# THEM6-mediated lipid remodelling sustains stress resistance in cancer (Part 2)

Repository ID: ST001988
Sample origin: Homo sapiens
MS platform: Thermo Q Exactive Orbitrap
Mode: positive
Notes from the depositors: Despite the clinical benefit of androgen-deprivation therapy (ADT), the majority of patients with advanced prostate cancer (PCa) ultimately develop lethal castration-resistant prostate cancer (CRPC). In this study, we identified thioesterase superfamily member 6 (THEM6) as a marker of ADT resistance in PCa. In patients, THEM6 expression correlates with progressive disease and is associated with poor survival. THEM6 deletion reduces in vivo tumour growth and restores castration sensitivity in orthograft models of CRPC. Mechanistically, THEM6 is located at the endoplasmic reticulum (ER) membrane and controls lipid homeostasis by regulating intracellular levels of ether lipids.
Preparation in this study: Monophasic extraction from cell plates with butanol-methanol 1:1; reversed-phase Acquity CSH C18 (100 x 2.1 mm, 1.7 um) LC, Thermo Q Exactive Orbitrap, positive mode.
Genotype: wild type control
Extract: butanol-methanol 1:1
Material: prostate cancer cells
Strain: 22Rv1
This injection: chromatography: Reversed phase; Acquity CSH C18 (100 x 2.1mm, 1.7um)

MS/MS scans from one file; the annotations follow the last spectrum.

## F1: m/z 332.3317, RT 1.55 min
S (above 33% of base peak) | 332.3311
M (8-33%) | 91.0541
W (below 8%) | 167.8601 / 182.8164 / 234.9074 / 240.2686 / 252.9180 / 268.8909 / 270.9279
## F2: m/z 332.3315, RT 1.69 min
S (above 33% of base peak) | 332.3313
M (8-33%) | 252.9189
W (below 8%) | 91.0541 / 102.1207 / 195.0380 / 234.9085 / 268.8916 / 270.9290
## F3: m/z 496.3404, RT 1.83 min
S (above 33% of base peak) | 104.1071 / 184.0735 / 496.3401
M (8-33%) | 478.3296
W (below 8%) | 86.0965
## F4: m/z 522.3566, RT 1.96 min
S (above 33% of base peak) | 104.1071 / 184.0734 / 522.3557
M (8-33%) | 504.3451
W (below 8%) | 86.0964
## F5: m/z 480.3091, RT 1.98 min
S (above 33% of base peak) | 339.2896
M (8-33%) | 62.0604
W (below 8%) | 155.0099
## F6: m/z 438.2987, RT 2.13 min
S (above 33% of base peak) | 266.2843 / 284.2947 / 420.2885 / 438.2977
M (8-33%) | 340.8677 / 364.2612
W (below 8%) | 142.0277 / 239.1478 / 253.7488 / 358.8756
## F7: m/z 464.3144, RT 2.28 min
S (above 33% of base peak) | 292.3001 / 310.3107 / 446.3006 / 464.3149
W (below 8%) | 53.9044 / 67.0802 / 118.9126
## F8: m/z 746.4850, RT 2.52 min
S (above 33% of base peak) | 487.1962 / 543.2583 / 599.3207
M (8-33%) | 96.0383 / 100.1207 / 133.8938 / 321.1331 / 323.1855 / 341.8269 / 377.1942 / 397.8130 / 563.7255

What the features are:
F1 (332.3317): [M]+ of C23H42N: Benzyl-dimethyl-tetradecylammonium, CCCCCCCCCCCCCC[N+](C)(C)Cc1ccccc1, or an isomer much like it. Likely class: Benzene and substituted derivatives.
Peak formulas, by exact mass: 91.0541 = C7H7+; 240.2686 = C16H34N+ loss of C7H8; 332.3311 = C23H42N+ (precursor)
Ranked candidates for C23H42N [M]+: Benzyl-dimethyl-tetradecylammonium, CCCCCCCCCCCCCC[N+](C)(C)Cc1ccccc1 (0.97); other (0.03)
F2 (332.3315): No annotation.
F3 (496.3404): LPC 16:0, C24H50NO7P, [M+H]+; lysophosphatidylcholine by its class-specific fragments.
Peak formulas, by exact mass: 86.0965 = C5H12N+; 104.1071 = C5H14NO+; 184.0735 = C5H15NO4P+; 478.3296 = C24H49NO6P+ loss of H2O; 496.3401 = C24H51NO7P+ (precursor)
F4 (522.3566): lysophosphatidylcholine; LPC 18:1; C26H52NO7P; [M+H]+.
Peak formulas, by exact mass: 86.0964 = C5H12N+; 104.1071 = C5H14NO+; 184.0734 = C5H15NO4P+; 504.3451 = C26H51NO6P+ loss of H2O; 522.3557 = C26H53NO7P+ (precursor)
F5 (480.3091): [M+H]+ of LPE 18:1, C23H46NO7P (rule-based lipid annotation). The chain is known only by its carbons and double bonds.
Peak formulas, by exact mass: 62.0604 = C2H8NO+; 155.0099 = C3H8O5P+; 339.2896 = C21H39O3+
F6 (438.2987): Tentative: LPE O-16:1 (C21H44NO6P, [M+H]+).
Peak formulas, by exact mass: 266.2843 = C18H36N+; 284.2947 = C18H38NO+; 364.2612 = C18H39NO4P+ loss of C3H6O2; 420.2885 = C21H43NO5P+ loss of H2O; 438.2977 = C21H45NO6P+ (precursor)
F7 (464.3144): Lipid LPE O-18:2 (C23H46NO6P, [M+H]+); chains and positions are not fixed. Confidence 0.94.
Peak formulas, by exact mass: 292.3001 = C20H38N+; 310.3107 = C20H40NO+; 464.3149 = C23H47NO6P+ (precursor)
F8 (746.4850): No annotation.
